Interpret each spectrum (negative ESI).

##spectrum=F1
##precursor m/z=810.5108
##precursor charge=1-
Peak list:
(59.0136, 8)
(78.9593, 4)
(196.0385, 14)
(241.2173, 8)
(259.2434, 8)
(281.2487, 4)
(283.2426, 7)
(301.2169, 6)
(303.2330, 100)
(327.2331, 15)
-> PE 20:4_22:6, C47H74NO8P, [M-H]-; phosphatidylethanolamine by its class-specific fragments. Chain lengths come from the fragments; sn-positions and double-bond positions are open. tR 16.2 min. CE 30.
Fragment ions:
- 59.0136 = C2H3O2-
- 78.9593 = O3P-
- 196.0385 = C5H11NO5P-
- 241.2173 = C15H29O2-
- 259.2434 = C19H31-
- 281.2487 = C18H33O2-
- 283.2426 = C21H31-
- 301.2169 = C20H29O2-
- 303.2330 = C20H31O2-
- 327.2331 = C22H31O2-

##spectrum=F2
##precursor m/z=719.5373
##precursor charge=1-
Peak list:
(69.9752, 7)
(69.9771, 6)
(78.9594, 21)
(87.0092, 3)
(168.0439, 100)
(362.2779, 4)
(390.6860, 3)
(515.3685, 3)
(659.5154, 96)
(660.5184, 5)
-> Fragments are those of a sphingomyelin. Mass fits SM 32:1;O2, C37H75N2O6P, as [M+HCOO]-. Only the total of carbons and double bonds is known. tR 16.5 min. CE 30.
Fragment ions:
- 78.9594 = O3P-
- 168.0439 = C4H11NO4P-
- 659.5154 = C36H72N2O6P- loss of C2H4O2

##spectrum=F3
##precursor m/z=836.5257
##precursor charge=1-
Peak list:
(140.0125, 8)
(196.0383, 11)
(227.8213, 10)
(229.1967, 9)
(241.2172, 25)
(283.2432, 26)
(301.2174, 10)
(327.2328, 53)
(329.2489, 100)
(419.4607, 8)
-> Fragments are those of a phosphatidylethanolamine. Mass fits PE 22:5_22:6, C49H76NO8P, as [M-H]-. tR 16.4 min. CE 30.
Fragment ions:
- 140.0125 = C2H7NO4P-
- 196.0383 = C5H11NO5P-
- 229.1967 = C17H25-
- 241.2172 = C15H29O2-
- 283.2432 = C21H31-
- 301.2174 = C20H29O2-
- 327.2328 = C22H31O2-
- 329.2489 = C22H33O2-
- 419.4607 = C30H59-

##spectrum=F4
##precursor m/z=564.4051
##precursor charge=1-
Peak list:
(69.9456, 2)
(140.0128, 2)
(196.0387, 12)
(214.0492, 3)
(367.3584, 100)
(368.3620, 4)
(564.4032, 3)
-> Lipid: LPE 24:0 (C29H60NO7P, [M-H]-). The spectrum gives chain length, not branching or attachment site. tR 16.8 min. CE 30.
Fragment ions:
- 196.0387 = C5H11NO5P-
- 367.3584 = C24H47O2-
- 564.4032 = C29H59NO7P- precursor

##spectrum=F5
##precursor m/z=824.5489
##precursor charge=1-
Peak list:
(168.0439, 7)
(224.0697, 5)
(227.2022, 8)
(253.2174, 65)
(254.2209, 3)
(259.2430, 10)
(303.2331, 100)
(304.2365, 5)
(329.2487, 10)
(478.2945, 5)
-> Likely formula C44H78NO8P ([M+HCOO]-, ion C45H79NO10P-). tR 16.7 min. CE 30.
Fragment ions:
- 168.0439 = C4H11NO4P-
- 224.0697 = C7H15NO5P-
- 227.2022 = C14H27O2-
- 253.2174 = C16H29O2-
- 259.2430 = C19H31-
- 303.2331 = C20H31O2-
- 329.2487 = C22H33O2-
- 478.2945 = C23H45NO7P-

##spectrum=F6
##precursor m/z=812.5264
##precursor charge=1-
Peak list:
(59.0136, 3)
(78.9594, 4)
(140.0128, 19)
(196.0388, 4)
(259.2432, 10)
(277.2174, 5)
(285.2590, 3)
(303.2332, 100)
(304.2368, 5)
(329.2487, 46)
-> Head-group and chain ions give phosphatidylethanolamine: PE 20:4_22:5, C47H76NO8P, [M-H]-. Double-bond positions are not determined. tR 16.9 min. CE 30.
Fragment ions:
- 78.9594 = O3P-
- 140.0128 = C2H7NO4P-
- 196.0388 = C5H11NO5P-
- 259.2432 = C19H31-
- 277.2174 = C18H29O2-
- 303.2332 = C20H31O2-
- 329.2487 = C22H33O2-

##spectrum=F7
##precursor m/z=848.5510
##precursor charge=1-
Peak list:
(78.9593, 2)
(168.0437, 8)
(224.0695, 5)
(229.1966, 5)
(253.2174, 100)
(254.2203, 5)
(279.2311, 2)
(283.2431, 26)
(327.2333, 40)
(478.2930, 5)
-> Likely formula C46H78NO8P ([M+HCOO]-, ion C47H79NO10P-). tR 16.2 min. CE 30.
Fragment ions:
- 168.0437 = C4H11NO4P-
- 224.0695 = C7H15NO5P-
- 229.1966 = C17H25-
- 253.2174 = C16H29O2-
- 283.2431 = C21H31-
- 327.2333 = C22H31O2-
- 478.2930 = C23H45NO7P-

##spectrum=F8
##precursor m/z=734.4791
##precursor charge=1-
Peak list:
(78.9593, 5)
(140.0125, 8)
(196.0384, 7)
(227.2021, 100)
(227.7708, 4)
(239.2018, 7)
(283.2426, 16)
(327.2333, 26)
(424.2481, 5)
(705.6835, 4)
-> Lipid: PE 14:0_22:6 (C41H70NO8P, [M-H]-). Chain lengths come from the fragments; sn-positions and double-bond positions are open. tR 16.4 min. CE 30.
Fragment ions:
- 78.9593 = O3P-
- 140.0125 = C2H7NO4P-
- 196.0384 = C5H11NO5P-
- 227.2021 = C14H27O2-
- 239.2018 = C15H27O2-
- 283.2426 = C21H31-
- 327.2333 = C22H31O2-

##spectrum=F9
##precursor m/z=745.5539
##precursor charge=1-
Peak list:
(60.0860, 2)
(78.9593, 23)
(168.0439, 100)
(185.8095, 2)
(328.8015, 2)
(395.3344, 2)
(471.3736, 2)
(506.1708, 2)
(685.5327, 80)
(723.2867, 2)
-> Level 3: SM 34:2;O2 | C39H77N2O6P | [M+HCOO]-. Sum composition; the individual chains are not resolved. tR 16.6 min. CE 30.
Fragment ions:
- 78.9593 = O3P-
- 168.0439 = C4H11NO4P-
- 685.5327 = C38H74N2O6P- loss of C2H4O2

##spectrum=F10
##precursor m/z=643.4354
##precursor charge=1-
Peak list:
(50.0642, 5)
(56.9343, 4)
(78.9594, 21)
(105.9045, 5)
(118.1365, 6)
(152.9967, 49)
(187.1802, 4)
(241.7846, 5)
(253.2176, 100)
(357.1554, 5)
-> PA 16:1_16:1, C35H65O8P, [M-H]-; phosphatidic acid by its class-specific fragments. Chain lengths come from the fragments; sn-positions and double-bond positions are open. tR 16.7 min. CE 30.
Fragment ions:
- 78.9594 = O3P-
- 152.9967 = C3H6O5P-
- 253.2176 = C16H29O2-

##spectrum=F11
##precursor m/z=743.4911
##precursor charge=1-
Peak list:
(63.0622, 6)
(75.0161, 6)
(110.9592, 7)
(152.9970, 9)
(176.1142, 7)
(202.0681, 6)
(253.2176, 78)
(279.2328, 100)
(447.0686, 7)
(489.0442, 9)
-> Head-group and chain ions give phosphatidylglycerol (or its isomer BMP): PG 16:1_18:2, C40H73O10P, [M-H]-. tR 16.4 min. CE 30.
Fragment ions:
- 152.9970 = C3H6O5P-
- 253.2176 = C16H29O2-
- 279.2328 = C18H31O2-

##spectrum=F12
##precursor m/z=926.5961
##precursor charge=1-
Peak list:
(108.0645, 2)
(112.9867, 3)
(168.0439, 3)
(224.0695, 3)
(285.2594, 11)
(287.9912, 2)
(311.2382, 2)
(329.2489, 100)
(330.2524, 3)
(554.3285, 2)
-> Unassigned. tR 16.6 min. CE 30.

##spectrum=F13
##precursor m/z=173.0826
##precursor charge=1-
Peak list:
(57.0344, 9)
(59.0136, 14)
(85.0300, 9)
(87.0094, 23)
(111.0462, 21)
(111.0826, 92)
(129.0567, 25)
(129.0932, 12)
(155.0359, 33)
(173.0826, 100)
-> Likely formula C8H14O4 ([M-H]-, ion C8H13O4-). tR 16.6 min. CE 30.
Fragment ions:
- 57.0344 = C3H5O-
- 59.0136 = C2H3O2-
- 85.0300 = C4H5O2- loss of C4H8O2
- 87.0094 = C3H3O3- loss of C5H10O
- 111.0462 = C6H7O2- loss of C2H6O2
- 111.0826 = C7H11O- loss of CH2O3
- 129.0567 = C6H9O3- loss of C2H4O
- 173.0826 = C8H13O4- precursor

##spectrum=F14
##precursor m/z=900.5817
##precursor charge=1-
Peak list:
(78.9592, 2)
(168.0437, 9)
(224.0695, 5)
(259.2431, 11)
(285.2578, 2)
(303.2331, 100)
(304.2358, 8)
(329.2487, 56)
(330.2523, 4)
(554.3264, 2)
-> Likely formula C50H82NO8P ([M+HCOO]-, ion C51H83NO10P-). tR 16.5 min. CE 30.
Fragment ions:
- 168.0437 = C4H11NO4P-
- 224.0695 = C7H15NO5P-
- 259.2431 = C19H31-
- 303.2331 = C20H31O2-
- 329.2487 = C22H33O2-

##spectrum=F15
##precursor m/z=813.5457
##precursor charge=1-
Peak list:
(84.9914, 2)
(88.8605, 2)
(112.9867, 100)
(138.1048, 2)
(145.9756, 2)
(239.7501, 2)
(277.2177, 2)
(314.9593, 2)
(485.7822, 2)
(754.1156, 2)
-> Unknown. tR 16.7 min. CE 30.

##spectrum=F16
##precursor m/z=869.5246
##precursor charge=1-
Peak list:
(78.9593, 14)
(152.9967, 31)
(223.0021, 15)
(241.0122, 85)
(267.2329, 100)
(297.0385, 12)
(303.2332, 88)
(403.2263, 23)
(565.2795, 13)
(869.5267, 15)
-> Likely formula C46H79O13P ([M-H]-, ion C46H78O13P-). Likely class: Glycerophospholipids. tR 16.6 min. CE 30.
Fragment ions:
- 78.9593 = O3P-
- 152.9967 = C3H6O5P-
- 223.0021 = C6H8O7P-
- 241.0122 = C6H10O8P-
- 267.2329 = C17H31O2-
- 297.0385 = C9H14O9P-
- 303.2332 = C20H31O2-
- 565.2795 = C26H46O11P-
- 869.5267 = C46H78O13P- precursor

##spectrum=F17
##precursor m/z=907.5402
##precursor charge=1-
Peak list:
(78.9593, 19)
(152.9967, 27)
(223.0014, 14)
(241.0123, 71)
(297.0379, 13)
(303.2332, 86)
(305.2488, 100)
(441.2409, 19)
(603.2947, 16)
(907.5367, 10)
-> Likely formula C49H81O13P ([M-H]-, ion C49H80O13P-). tR 16.4 min. CE 30.
Fragment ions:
- 78.9593 = O3P-
- 152.9967 = C3H6O5P-
- 223.0014 = C6H8O7P-
- 241.0123 = C6H10O8P-
- 297.0379 = C9H14O9P-
- 303.2332 = C20H31O2-
- 305.2488 = C20H33O2-
- 441.2409 = C23H38O6P-
- 603.2947 = C29H48O11P-
- 907.5367 = C49H80O13P- precursor

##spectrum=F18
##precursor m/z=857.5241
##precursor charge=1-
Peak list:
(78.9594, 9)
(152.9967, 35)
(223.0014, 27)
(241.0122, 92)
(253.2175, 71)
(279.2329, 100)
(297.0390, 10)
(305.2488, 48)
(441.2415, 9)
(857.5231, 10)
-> PI 36:4, C45H79O13P, [M-H]-; phosphatidylinositol by its class-specific fragments. Sum composition; the individual chains are not resolved. tR 16.4 min. CE 30.
Fragment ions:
- 78.9594 = O3P-
- 152.9967 = C3H6O5P-
- 223.0014 = C6H8O7P-
- 241.0122 = C6H10O8P-
- 253.2175 = C16H29O2-
- 279.2329 = C18H31O2-
- 297.0390 = C9H14O9P-
- 305.2488 = C20H33O2-
- 441.2415 = C23H38O6P-
- 857.5231 = C45H78O13P- precursor

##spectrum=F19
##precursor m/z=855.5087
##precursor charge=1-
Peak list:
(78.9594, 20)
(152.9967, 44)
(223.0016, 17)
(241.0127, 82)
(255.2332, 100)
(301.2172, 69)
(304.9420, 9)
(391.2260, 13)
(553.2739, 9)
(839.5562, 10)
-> Likely formula C45H77O13P ([M-H]-, ion C45H76O13P-). tR 16.3 min. CE 30.
Fragment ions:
- 78.9594 = O3P-
- 152.9967 = C3H6O5P-
- 223.0016 = C6H8O7P-
- 241.0127 = C6H10O8P-
- 255.2332 = C16H31O2-
- 301.2172 = C20H29O2-
- 391.2260 = C19H36O6P-

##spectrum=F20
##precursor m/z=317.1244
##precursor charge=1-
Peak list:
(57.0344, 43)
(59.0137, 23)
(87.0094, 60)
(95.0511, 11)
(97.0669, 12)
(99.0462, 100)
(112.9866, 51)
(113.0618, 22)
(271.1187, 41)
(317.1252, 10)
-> The ion is C14H21O8-. tR 16.9 min. CE 30.
Fragment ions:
- 57.0344 = C3H5O-
- 59.0137 = C2H3O2-
- 87.0094 = C3H3O3-
- 95.0511 = C6H7O-
- 97.0669 = C6H9O-
- 99.0462 = C5H7O2-
- 113.0618 = C6H9O2-
- 271.1187 = C13H19O6- loss of CH2O2
- 317.1252 = C14H21O8- precursor

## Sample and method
Species: Homo sapiens
Acquired on: Thermo Q Exactive Orbitrap
Extract: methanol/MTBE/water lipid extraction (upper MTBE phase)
Material: pancreatic cancer cells
Strain: MiaPaCa-2
Run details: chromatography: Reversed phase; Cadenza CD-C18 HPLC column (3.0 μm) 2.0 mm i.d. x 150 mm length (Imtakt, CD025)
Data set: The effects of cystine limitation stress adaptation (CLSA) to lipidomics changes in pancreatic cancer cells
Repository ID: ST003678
